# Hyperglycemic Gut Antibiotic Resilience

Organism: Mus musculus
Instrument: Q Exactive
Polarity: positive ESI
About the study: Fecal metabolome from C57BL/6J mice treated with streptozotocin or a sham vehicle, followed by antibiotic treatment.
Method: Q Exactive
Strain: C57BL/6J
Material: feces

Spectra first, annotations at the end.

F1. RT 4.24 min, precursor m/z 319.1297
  55.0183 [0.068] = C3H3O+
  84.0809 [0.083] = C5H10N+
  162.0553 [0.090] = C9H8NO2+ (loss of C7H11NO3)
  198.0784 [0.144] = C12H10N2O+•
  212.0938 [0.110] = C13H12N2O+•
  213.1023 [0.185] = C13H13N2O+ (loss of C3H6O4)
  225.0649 [0.081]
  226.0738 [0.394] = C13H10N2O2+•
  227.1174 [0.091] = C14H15N2O+ (loss of C2H4O4)
  229.0972 [0.200] = C13H13N2O2+ (loss of C3H6O3)
  240.0892 [0.157] = C14H12N2O2+•
  241.0973 [1.000] = C14H13N2O2+ (loss of C2H6O3)
  255.1129 [0.199] = C15H15N2O2+ (loss of CH2O2 + H2O)
  256.0971 [0.536] = C15H14NO3+ (loss of CH5NO2)
  283.1081 [0.949] = C16H15N2O3+ (loss of 2 H2O)
  284.0911 [0.070] = C16H14NO4+ (loss of H2O + NH3)
  301.1187 [0.434] = C16H17N2O4+ (loss of H2O)
  302.1027 [0.267] = C16H16NO5+ (loss of NH3)
F2. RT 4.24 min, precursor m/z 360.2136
  70.0652 [0.095] = C4H8N+
  72.0810 [0.118] = C4H10N+
  84.0809 [0.062] = C5H10N+
  86.0965 [1.000] = C5H12N+
  88.0393 [0.060] = C3H6NO2+
  102.0550 [0.116] = C4H8NO2+
  104.0531 [0.066]
  113.1071 [0.047] = C6H13N2+
  132.1021 [0.057] = C6H14NO2+
  141.1024 [0.069] = C7H13N2O+
  155.1181 [0.056] = C8H15N2O+
  156.1014 [0.047] = C8H14NO2+
  170.1176 [0.097] = C9H16NO2+ (loss of C7H14N2O4)
  184.1334 [0.178] = C10H18NO2+ (loss of C6H12N2O4)
  201.1235 [0.499] = C9H17N2O3+ (loss of C7H13NO3)
  215.1393 [0.363] = C10H19N2O3+ (loss of C6H11NO3)
  229.1184 [0.166] = C10H17N2O4+ (loss of C6H13NO2)
  243.1342 [0.076] = C11H19N2O4+ (loss of C5H11NO2)
F3. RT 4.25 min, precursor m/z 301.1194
  55.0182 [0.087] = C3H3O+
  70.0652 [0.103] = C4H8N+
  86.0966 [0.118]
  116.0708 [0.245] = C5H10NO2+ (loss of C11H7NO2)
  158.1175 [0.078]
  197.0702 [0.091] = C12H9N2O+ (loss of C4H8O3)
  198.0786 [0.146] = C12H10N2O+•
  212.0932 [0.135]
  213.1025 [0.218] = C13H13N2O+ (loss of C3H4O3)
  225.0658 [0.132] = C13H9N2O2+ (loss of C3H8O2)
  226.0739 [0.431] = C13H10N2O2+•
  227.1180 [0.184] = C14H15N2O+ (loss of C2H2O3)
  229.0974 [0.202] = C13H13N2O2+ (loss of C3H4O2)
  240.0894 [0.222] = C14H12N2O2+•
  241.0973 [1.000] = C14H13N2O2+ (loss of C2H4O2)
  255.1129 [0.603] = C15H15N2O2+ (loss of CH2O2)
  283.1079 [0.964] = C16H15N2O3+ (loss of H2O)
  301.1183 [0.191] = precursor
F4. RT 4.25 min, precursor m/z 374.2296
  60.0447 [0.054] = C2H6NO+
  70.0289 [0.034]
  70.0653 [0.340] = C4H8N+
  84.0445 [0.112] = C4H6NO+
  86.0965 [0.606] = C5H12N+
  87.0441 [0.090] = C4H7O2+
  88.0394 [0.103] = C3H6NO2+
  96.0808 [0.042] = C6H10N+
  102.0551 [0.231] = C4H8NO2+
  114.0552 [0.073] = C5H8NO2+
  116.0708 [0.729] = C5H10NO2+
  120.0810 [0.269] = C8H10N+
  155.1180 [0.073] = C8H15N2O+
  156.1020 [0.060] = C8H14NO2+
  170.1178 [0.243] = C9H16NO2+
  215.1393 [1.000] = C10H19N2O3+ (loss of C7H13NO3)
  231.1129 [0.091]
  243.1341 [0.265] = C11H19N2O4+ (loss of C6H13NO2)
F5. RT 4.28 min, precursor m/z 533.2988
  68.0496 [0.099] = C4H6N+
  70.0653 [0.451] = C4H8N+
  72.0809 [0.062] = C4H10N+
  84.0808 [0.188] = C5H10N+
  86.0965 [0.550] = C5H12N+
  112.0759 [1.000] = C6H10NO+
  116.0708 [0.930] = C5H10NO2+
  120.0810 [0.930] = C8H10N+
  126.0220 [0.054]
  130.0865 [0.956] = C6H12NO2+
  225.1599 [0.571] = C12H21N2O2+
  243.1705 [0.344] = C12H23N2O3+
  253.1550 [0.483] = C13H21N2O3+
  263.1391 [0.969] = C14H19N2O3+
  271.1656 [0.276] = C13H23N2O4+
  285.0760 [0.064]
  400.2217 [0.204]
  418.2334 [0.114] = C22H32N3O5+ (loss of C5H9NO2)
F6. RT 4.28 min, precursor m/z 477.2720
  56.0498 [0.051] = C3H6N+
  69.0700 [0.032]
  70.0652 [0.204] = C4H8N+
  74.0601 [0.170] = C3H8NO+
  84.0445 [0.046] = C4H6NO+
  84.0810 [0.028]
  86.0965 [0.335] = C5H12N+
  101.0711 [0.170] = C4H9N2O+
  116.0708 [0.744] = C5H10NO2+
  120.0809 [1.000] = C8H10N+
  124.1123 [0.025]
  142.1229 [0.098] = C8H16NO+
  143.1182 [0.057] = C7H15N2O+
  187.1443 [0.815] = C9H19N2O2+
  215.1393 [0.511] = C10H19N2O3+
  263.1391 [0.754] = C14H19N2O3+
  317.1849 [0.042] = C18H25N2O3+ (loss of C6H12N2O3)
  362.2073 [0.143] = C19H28N3O4+ (loss of C5H9NO2)
F7. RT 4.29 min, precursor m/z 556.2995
  56.0498 [0.037]
  70.0652 [0.839] = C4H8N+
  72.0808 [0.354] = C4H10N+
  74.0601 [0.216] = C3H8NO+
  84.0807 [0.068] = C5H10N+
  86.0965 [0.109] = C5H12N+
  116.0706 [0.218] = C5H10NO2+
  126.0550 [0.043] = C6H8NO2+
  137.0599 [0.110] = C8H9O2+
  151.0392 [0.554] = C8H7O3+
  167.0818 [0.065] = C8H11N2O2+
  179.0704 [0.154] = C10H11O3+
  209.0923 [0.095] = C10H13N2O3+
  213.1236 [1.000] = C10H17N2O3+
  227.1023 [0.076] = C10H15N2O4+
  245.1129 [0.040] = C10H17N2O5+
  326.1702 [0.075] = C15H24N3O5+
  344.1818 [0.038]
F8. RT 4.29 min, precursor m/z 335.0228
  91.0543 [0.022]
  137.0235 [0.070] = C7H5O3+ (loss of C8H6O4S)
  181.0647 [0.028]
  199.0755 [0.101] = C13H11O2+ (loss of C2O5S)
  227.0703 [0.053] = C14H11O3+ (loss of CO4S)
  255.0652 [1.000] = C15H11O4+ (loss of SO3)
  335.0220 [0.164] = precursor
F9. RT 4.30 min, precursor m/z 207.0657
  58.0654 [0.059]
  65.0387 [0.055] = C5H5+ (loss of C6H6O4)
  79.0541 [0.040] = C6H7+ (loss of C5H4O4)
  91.0544 [0.803] = C7H7+ (loss of C4H4O4)
  105.0700 [0.048] = C8H9+ (loss of C3H2O4)
  119.0494 [0.842] = C8H7O+ (loss of C3H4O3)
  132.0208 [0.063]
  137.1073 [0.068]
  146.0363 [0.062]
  147.0442 [0.631] = C9H7O2+ (loss of C2H4O2)
  149.0237 [0.066] = C8H5O3+ (loss of C3H6O)
  157.0397 [0.078]
  164.0468 [0.049]
  174.0313 [0.052]
  175.0392 [1.000] = C10H7O3+ (loss of CH4O)
  179.0704 [0.072] = C10H11O3+ (loss of CO)
  192.0421 [0.073]
  207.0652 [0.477] = precursor
F10. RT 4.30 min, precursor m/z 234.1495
  59.0494 [0.138] = C3H7O+ (loss of C11H13NO)
  86.0964 [0.035] = C5H12N+ (loss of C9H8O2)
  120.0810 [0.048] = C8H10N+ (loss of C6H10O2)
  122.0603 [0.050] = C7H8NO+ (loss of C7H12O)
  137.0836 [0.058] = C8H11NO+•
  147.0679 [0.051] = C9H9NO+•
  148.0758 [0.263] = C9H10NO+ (loss of C5H10O)
  150.0914 [0.093] = C9H12NO+ (loss of C5H8O)
  162.0918 [0.049] = C10H12NO+ (loss of C4H8O)
  163.0990 [0.046] = C10H13NO+•
  164.1073 [0.043] = C10H14NO+ (loss of C4H6O)
  176.1072 [0.178] = C11H14NO+ (loss of C3H6O)
  188.1072 [0.106] = C12H14NO+ (loss of C2H6O)
  192.1384 [0.233] = C12H18NO+ (loss of C2H2O)
  201.1151 [0.063] = C13H15NO+•
  204.1025 [0.053] = C12H14NO2+ (loss of C2H6)
  216.1384 [0.265] = C14H18NO+ (loss of H2O)
  234.1489 [1.000] = precursor
F11. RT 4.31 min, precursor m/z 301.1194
  70.0653 [0.274] = C4H8N+
  84.0807 [0.123] = C5H10N+
  86.0965 [0.352]
  116.0709 [0.532] = C5H10NO2+ (loss of C11H7NO2)
  142.1229 [0.089]
  158.1178 [0.135]
  198.0792 [0.099]
  212.0925 [0.119] = C10H14NO4+ (loss of C6H3N)
  213.1023 [0.175] = C13H13N2O+ (loss of C3H4O3)
  226.0733 [0.228] = C13H10N2O2+•
  227.0817 [0.088] = C13H11N2O2+ (loss of C3H6O2)
  227.1176 [0.232] = C14H15N2O+ (loss of C2H2O3)
  229.0977 [0.137] = C13H13N2O2+ (loss of C3H4O2)
  240.0894 [0.208] = C14H12N2O2+•
  241.0974 [0.639] = C14H13N2O2+ (loss of C2H4O2)
  255.1130 [1.000] = C15H15N2O2+ (loss of CH2O2)
  283.1080 [0.755] = C16H15N2O3+ (loss of H2O)
  301.1183 [0.343] = precursor
F12. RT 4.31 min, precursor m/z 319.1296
  55.0181 [0.077] = C3H3O+
  84.0810 [0.238] = C5H10N+
  86.0965 [0.102] = C5H12N+
  148.0758 [0.097] = C9H10NO+ (loss of C7H9NO4)
  166.0866 [0.086] = C9H12NO2+ (loss of C7H7NO3)
  198.0781 [0.098]
  213.1021 [0.197] = C13H13N2O+ (loss of C3H6O4)
  226.0737 [0.309] = C13H10N2O2+•
  227.1177 [0.084] = C14H15N2O+ (loss of C2H4O4)
  229.0973 [0.096] = C13H13N2O2+ (loss of C3H6O3)
  240.0898 [0.099]
  241.0975 [0.890] = C14H13N2O2+ (loss of C2H6O3)
  255.1128 [0.229] = C15H15N2O2+ (loss of CH2O2 + H2O)
  256.0970 [0.530] = C15H14NO3+ (loss of CH5NO2)
  283.1080 [1.000] = C16H15N2O3+ (loss of 2 H2O)
  284.0916 [0.099] = C16H14NO4+ (loss of H2O + NH3)
  301.1189 [0.498] = C16H17N2O4+ (loss of H2O)
  302.1021 [0.248] = C16H16NO5+ (loss of NH3)

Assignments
F1 (319.1297): Likely formula C16H18N2O5 ([M+H]+, ion C16H19N2O5+).
Candidates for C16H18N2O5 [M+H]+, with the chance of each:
C=CC1=C(C)C(=O)NC1(O)C=C1NC(=O)C(CCC(=O)O)=C1C 0.19
C=CC1=C(C)C(=O)NC1=CC1(O)NC(=O)C(CCC(=O)O)=C1C 0.08
C=CC1=C(C)C(O)(C=C2NC(=O)C(CCC(=O)O)=C2C)NC1=O 0.06
something else 0.67
F2 (360.2136): Likely formula C16H29N3O6 ([M+H]+, ion C16H30N3O6+).
F3 (301.1194): The ion is C16H17N2O4+.
F4 (374.2296): Likely formula C17H31N3O6 ([M+H]+, ion C17H32N3O6+). Likely class: Polypeptides.
F5 (533.2988): Likely formula C27H40N4O7 ([M+H]+, ion C27H41N4O7+).
F6 (477.2720): Likely formula C24H36N4O6 ([M+H]+, ion C24H37N4O6+). Likely class: Polypeptides.
Candidates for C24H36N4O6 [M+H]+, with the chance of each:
CCC(C)C(NC(=O)C(N)C(C)O)C(=O)NC(Cc1ccccc1)C(=O)N1CCCC1C(=O)O (in silico) 0.19
CC(C)CC(NC(=O)C(N)C(C)O)C(=O)NC(Cc1ccccc1)C(=O)N1CCCC1C(=O)O (in silico) 0.03
something else 0.78
F7 (556.2995): Likely formula C25H41N5O9 ([M+H]+, ion C25H42N5O9+). Likely class: Polypeptides.
Candidates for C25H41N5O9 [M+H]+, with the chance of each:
CC(=O)NC(C(=O)NC(C(=O)NC(C(=O)N1CCCC1C(=O)N1CCCC1C(=O)O)C(C)C)C(C)O)C(C)O (in silico) 0.13
something else 0.87
F8 (335.0228): The ion is C15H11O7S+. Likely class: Isoflavonoids.
F9 (207.0657): The ion is C11H11O4+. Likely class: Cinnamic acids and derivatives. Possibly formed in the source.
F10 (234.1495): The ion is C14H20NO2+.
F11 (301.1194): Tentative composition C16H17N2O4+.
F12 (319.1296): Likely formula C16H18N2O5 ([M+H]+, ion C16H19N2O5+).
Candidates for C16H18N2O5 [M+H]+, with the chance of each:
C=CC1=C(C)C(=O)NC1(O)C=C1NC(=O)C(CCC(=O)O)=C1C 0.19
C=CC1=C(C)C(O)(C=C2NC(=O)C(CCC(=O)O)=C2C)NC1=O 0.11
C=CC1=C(C)C(=O)NC1=CC1(O)NC(=O)C(CCC(=O)O)=C1C 0.06
something else 0.64
